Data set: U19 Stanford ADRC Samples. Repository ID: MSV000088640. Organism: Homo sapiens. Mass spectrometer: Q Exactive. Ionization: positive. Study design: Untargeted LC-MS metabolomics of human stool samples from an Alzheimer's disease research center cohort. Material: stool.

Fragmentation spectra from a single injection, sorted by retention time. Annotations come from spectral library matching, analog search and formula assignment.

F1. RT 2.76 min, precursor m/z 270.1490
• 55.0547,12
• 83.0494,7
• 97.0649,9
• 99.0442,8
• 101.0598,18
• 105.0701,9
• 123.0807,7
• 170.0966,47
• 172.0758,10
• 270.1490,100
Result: The ion is C17H20NO2+.

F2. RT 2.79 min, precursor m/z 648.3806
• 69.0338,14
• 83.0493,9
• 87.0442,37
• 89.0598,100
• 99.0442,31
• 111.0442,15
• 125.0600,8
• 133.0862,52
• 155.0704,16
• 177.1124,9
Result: Likely formula C28H54O15 ([M+NH4]+, ion C28H58NO15+).
Possible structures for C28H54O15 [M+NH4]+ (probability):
OCCOCCOCCOCCOCCOCCOC1COC2C(OCCOCCOCCOCCOCCO)COC12 (in silico): 14%
other: 86%

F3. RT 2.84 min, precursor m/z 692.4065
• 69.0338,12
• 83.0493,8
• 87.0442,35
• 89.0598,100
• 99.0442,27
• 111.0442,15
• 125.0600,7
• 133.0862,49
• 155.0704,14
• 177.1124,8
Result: Likely formula C30H58O16 ([M+NH4]+, ion C30H62NO16+).

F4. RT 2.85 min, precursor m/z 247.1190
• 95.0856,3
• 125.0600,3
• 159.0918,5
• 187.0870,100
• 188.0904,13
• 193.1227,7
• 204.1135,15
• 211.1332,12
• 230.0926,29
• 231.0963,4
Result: Fragment formulas: 230.0926 C12H12N3O2+, 204.1135 C11H14N3O+, 187.0870 C11H11N2O+. Likely formula C12H14N4O2 ([M+H]+, ion C12H15N4O2+).
Possible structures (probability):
2-amino-N-carbamoyl-3-(1H-indol-3-yl)propanamide, NC(=O)NC(=O)C(N)Cc1c[nH]c2ccccc12 as [M+H]+: 14%
2-imino-5-(1H-indol-3-ylmethyl)-5H-1,3-oxazol-4-ol, N=C1N=C(O)C(Cc2c[nH]c3ccccc23)O1 as [M+NH4]+: 9%
other: 77%

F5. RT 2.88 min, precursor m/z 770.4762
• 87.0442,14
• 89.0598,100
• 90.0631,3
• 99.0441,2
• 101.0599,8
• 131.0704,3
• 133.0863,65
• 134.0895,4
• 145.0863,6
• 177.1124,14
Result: Likely formula C33H68O18 ([M+NH4]+, ion C33H72NO18+).
Possible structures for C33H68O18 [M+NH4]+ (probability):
OCCOCCOCCOCCOCCOCC(COCCOCCOCCOCCOCCO)OCCOCCOCCOCCOCCO: 13%
other: 87%

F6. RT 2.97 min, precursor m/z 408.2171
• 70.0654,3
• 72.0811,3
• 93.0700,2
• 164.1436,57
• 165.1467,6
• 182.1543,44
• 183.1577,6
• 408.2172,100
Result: Peaks explained: 182.1543 C11H20NO+, 164.1436 C11H18N+, 72.0811 C4H10N+, 70.0654 C4H8N+. The ion is C25H30NO4+. Likely class: Benzene and substituted derivatives.

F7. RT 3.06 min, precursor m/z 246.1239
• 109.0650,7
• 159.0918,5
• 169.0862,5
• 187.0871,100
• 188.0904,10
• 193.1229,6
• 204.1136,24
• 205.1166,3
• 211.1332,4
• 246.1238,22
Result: Assigned ions: 204.1136 C11H14N3O+, 187.0871 C11H11N2O+, 159.0918 C10H11N2+, 109.0650 C7H9O+. Likely formula C13H15N3O2 ([M+H]+, ion C13H16N3O2+).
Possible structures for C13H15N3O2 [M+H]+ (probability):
CC(=O)NC1CC2C(=O)Nc3ccccc3N2C1: 10%
4-Acetamidoantipyrine, CC(=O)Nc1c(C)n(C)n(-c2ccccc2)c1=O: 3%
other: 87%

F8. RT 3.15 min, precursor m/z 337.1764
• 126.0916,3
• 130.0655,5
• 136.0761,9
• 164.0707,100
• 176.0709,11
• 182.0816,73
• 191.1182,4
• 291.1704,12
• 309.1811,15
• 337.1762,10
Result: The ion is C17H25N2O5+.

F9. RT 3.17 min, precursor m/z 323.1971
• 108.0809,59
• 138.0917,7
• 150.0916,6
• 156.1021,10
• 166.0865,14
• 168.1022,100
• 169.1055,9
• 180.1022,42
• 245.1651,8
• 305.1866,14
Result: Ion formula probably C17H27N2O4+.

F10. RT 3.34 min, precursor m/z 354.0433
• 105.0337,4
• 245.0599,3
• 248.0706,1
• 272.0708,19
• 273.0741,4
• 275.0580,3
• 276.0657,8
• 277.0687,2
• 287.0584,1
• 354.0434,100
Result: Likely formula C18H11NO5S ([M+H]+, ion C18H12NO5S+).
Possible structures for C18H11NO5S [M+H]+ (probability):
2-(1,3-dioxoinden-2-yl)quinoline-8-sulfonic acid, O=C1c2ccccc2C(=O)C1c1ccc2cccc(S(=O)(=O)O)c2n1: 34%
9-hydroxy-3-oxo-1-phenylbenzo[f]isoindole-4-sulfonic acid, O=C1N=C(c2ccccc2)c2c1c(S(=O)(=O)O)c1ccccc1c2O: 8%
2-(1,3-dioxoinden-2-yl)quinoline-6-sulfonic acid, O=C1c2ccccc2C(=O)C1c1ccc2cc(S(=O)(=O)O)ccc2n1: 5%
other: 53%

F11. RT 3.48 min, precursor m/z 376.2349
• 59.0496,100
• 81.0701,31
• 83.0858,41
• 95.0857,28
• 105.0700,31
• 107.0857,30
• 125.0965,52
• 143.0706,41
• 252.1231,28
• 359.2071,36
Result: Likely formula C18H30O7 ([M+NH4]+, ion C18H34NO7+).

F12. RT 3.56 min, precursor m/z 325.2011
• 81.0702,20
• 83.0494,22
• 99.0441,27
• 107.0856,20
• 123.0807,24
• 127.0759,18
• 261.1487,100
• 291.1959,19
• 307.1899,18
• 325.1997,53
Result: Ion formula probably C18H29O5+.

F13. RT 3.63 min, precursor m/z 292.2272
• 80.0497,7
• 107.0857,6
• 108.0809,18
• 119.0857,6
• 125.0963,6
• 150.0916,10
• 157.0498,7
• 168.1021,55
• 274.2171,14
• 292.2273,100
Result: Fragments: 274.2171 C18H28NO+, 168.1021 C9H14NO2+, 150.0916 C9H12NO+, 108.0809 C7H10N+. The ion is C18H30NO2+.

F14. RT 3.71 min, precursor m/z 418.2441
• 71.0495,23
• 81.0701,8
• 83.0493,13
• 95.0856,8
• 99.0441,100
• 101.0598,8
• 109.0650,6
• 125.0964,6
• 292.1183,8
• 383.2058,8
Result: Assigned ions: 99.0441 C5H7O2+, 83.0493 C5H7O+, 71.0495 C4H7O+. Likely formula C20H32O8 ([M+NH4]+, ion C20H36NO8+).

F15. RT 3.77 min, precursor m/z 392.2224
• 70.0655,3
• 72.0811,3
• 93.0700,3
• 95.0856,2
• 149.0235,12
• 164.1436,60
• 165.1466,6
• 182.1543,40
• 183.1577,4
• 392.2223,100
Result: Main product ions: 182.1543 C11H20NO+, 164.1436 C11H18N+, 149.0235 C8H5O3+, 93.0700 C7H9+, 72.0811 C4H10N+, 70.0655 C4H8N+. [M]+ of Trospium (C25H30NO3); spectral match. O=C(OC1CC2CCC(C1)[N+]21CCCC1)C(O)(c1ccccc1)c1ccccc1. (Benzenoids / Benzene and substituted derivatives)

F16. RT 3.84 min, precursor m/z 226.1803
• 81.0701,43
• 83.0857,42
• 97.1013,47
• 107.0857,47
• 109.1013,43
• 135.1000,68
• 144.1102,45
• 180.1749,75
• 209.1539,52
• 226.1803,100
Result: Fragment formulas: 209.1539 C13H21O2+, 180.1749 C12H22N+, 107.0857 C8H11+, 97.1013 C7H13+. The ion is C13H24NO2+.

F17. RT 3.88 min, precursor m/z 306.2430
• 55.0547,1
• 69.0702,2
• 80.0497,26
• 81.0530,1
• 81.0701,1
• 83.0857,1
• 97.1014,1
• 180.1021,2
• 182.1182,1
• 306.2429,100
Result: Assigned ions: 180.1021 C10H14NO2+, 83.0857 C6H11+, 81.0701 C6H9+, 80.0497 C5H6N+, 69.0702 C5H9+, 55.0547 C4H7+. The ion is C19H32NO2+.

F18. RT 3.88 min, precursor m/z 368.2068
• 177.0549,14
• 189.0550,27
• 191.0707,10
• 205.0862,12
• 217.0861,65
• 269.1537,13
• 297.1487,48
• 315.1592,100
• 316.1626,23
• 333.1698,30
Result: Likely formula C19H26O6 ([M+NH4]+, ion C19H30NO6+).

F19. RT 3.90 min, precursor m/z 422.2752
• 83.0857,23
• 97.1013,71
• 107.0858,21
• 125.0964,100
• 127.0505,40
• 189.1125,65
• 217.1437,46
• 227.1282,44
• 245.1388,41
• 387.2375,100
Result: Likely formula C20H36O8 ([M+NH4]+, ion C20H40NO8+).

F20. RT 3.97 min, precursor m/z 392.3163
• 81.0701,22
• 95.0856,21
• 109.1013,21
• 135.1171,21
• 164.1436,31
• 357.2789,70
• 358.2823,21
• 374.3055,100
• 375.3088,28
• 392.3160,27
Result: The ion is C24H42NO3+.

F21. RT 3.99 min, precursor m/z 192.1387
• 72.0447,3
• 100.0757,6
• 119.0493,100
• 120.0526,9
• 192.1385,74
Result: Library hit: DEET; C12H17NO; [M+H]+; CCN(CC)C(=O)c1cccc(C)c1. Belongs to Benzenoids > Benzene and substituted derivatives.

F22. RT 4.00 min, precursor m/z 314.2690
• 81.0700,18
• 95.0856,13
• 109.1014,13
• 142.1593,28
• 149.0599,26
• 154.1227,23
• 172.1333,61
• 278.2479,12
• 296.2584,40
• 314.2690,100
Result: The ion is C18H36NO3+.

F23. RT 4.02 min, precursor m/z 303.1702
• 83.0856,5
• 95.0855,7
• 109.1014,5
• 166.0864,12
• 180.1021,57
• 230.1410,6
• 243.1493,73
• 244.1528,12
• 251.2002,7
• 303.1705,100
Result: The ion is C17H23N2O3+. Likely class: Tetrapyrroles and derivatives.

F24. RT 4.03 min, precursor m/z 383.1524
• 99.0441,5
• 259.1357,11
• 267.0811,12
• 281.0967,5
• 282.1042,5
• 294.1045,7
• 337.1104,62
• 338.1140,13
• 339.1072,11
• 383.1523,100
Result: Likely formula C22H23ClN2O2 ([M+H]+, ion C22H24ClN2O2+). Likely class: Benzazepines.

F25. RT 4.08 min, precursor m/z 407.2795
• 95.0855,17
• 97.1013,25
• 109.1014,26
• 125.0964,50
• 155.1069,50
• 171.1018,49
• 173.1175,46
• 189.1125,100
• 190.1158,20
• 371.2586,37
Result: Ion formula probably C24H39O5+.

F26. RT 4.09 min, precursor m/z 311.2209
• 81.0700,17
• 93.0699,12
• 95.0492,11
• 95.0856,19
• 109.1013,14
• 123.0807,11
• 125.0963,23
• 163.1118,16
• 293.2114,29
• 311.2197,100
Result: No annotation.

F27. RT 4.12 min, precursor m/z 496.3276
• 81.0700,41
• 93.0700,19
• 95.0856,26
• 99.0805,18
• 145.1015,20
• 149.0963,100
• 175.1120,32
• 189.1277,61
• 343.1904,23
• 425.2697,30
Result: Likely formula C27H42O7 ([M+NH4]+, ion C27H46NO7+).

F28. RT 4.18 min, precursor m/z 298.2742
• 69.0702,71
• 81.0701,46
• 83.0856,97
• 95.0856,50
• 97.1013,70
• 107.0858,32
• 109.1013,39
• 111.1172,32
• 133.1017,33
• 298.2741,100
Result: Fragments: 83.0856 C6H11+, 69.0702 C5H9+. The ion is C18H36NO2+.

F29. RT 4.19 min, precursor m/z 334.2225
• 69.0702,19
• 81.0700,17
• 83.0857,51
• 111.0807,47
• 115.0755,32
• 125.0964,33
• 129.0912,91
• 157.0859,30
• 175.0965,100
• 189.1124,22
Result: Main product ions: 175.0965 C8H15O4+, 129.0912 C7H13O2+, 125.0964 C8H13O+, 115.0755 C6H11O2+, 111.0807 C7H11O+, 83.0857 C6H11+. Likely formula C16H28O6 ([M+NH4]+, ion C16H32NO6+).

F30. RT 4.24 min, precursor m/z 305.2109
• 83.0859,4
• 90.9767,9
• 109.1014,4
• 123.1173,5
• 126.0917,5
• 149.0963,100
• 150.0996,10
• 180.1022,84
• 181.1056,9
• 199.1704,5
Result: Likely formula C19H28O3 ([M+H]+, ion C19H29O3+).
Possible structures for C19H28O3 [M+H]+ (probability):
Cc1cc(C)c2c(c1C)OC(C)(CCCC(C)C(=O)O)CC2 (in silico): 15%
other: 85%

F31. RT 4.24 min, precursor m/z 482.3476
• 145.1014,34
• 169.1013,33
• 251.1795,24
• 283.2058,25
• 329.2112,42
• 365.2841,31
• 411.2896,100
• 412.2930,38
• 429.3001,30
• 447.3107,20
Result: Fragments: 411.2896 C27H39O3+, 365.2841 C26H37O+, 169.1013 C13H13+, 145.1014 C11H13+. Likely formula C27H44O6 ([M+NH4]+, ion C27H48NO6+). Likely class: Steroids and steroid derivatives.
Possible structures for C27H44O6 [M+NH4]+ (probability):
Ecdysone, CC(C(O)CCC(C)(C)O)C1CCC2(O)C3=CC(=O)C4CC(O)C(O)CC4(C)C3CCC12C: 15%
Ponasterone A, CC(C)CCC(O)C(C)(O)C1CCC2(O)C3=CC(=O)C4CC(O)C(O)CC4(C)C3CCC12C: 8%
CC(=CCCC(C)C1CCC2C3C(O)CC4CC(O)CC(O)C4(C)C3CC(O)C12C)C(=O)O: 3%
other: 74%

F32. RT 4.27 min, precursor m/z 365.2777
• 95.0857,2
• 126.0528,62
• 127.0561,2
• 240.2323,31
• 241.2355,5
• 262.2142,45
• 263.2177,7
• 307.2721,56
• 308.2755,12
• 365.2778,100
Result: [M+Na]+ of C19H38N2O3: Lauramidopropyl betaine, CCCCCCCCCCCC(=O)NCCC[N+](C)(C)CC(=O)[O-], or an isomer much like it. Likely class: Carboxylic acids and derivatives.
Possible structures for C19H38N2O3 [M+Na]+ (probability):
Lauramidopropyl betaine, CCCCCCCCCCCC(=O)NCCC[N+](C)(C)CC(=O)[O-]: 92%
other: 8%

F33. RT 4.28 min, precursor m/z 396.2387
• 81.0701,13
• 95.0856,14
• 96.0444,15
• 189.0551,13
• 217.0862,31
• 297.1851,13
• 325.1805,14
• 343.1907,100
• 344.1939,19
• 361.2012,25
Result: Likely formula C21H30O6 ([M+NH4]+, ion C21H34NO6+).

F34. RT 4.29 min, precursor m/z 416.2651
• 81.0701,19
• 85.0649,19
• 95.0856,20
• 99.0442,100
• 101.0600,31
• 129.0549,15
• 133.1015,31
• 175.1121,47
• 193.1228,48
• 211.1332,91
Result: Likely formula C21H34O7 ([M+NH4]+, ion C21H38NO7+).

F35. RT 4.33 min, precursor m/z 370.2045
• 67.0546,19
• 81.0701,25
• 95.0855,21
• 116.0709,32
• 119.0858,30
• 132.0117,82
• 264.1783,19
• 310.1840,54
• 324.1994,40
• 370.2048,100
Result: Likely formula C19H31NO4S ([M+H]+, ion C19H32NO4S+). Likely class: Carboxylic acids and derivatives.

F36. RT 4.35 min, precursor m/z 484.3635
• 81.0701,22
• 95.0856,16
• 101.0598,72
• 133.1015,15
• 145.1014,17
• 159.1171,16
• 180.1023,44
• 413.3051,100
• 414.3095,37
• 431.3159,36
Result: The ion is C27H50NO6+. Likely class: Steroids and steroid derivatives.

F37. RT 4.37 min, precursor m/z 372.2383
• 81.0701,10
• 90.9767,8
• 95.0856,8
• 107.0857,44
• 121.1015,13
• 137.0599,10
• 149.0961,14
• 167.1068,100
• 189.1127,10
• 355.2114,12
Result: The ion is C19H34NO6+.

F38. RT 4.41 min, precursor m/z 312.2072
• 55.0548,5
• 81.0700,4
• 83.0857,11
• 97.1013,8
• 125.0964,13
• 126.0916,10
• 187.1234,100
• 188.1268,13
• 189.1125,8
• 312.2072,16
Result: Main product ions: 187.1234 C12H15N2+, 125.0964 C8H13O+, 83.0857 C6H11+. The ion is C19H26N3O+.
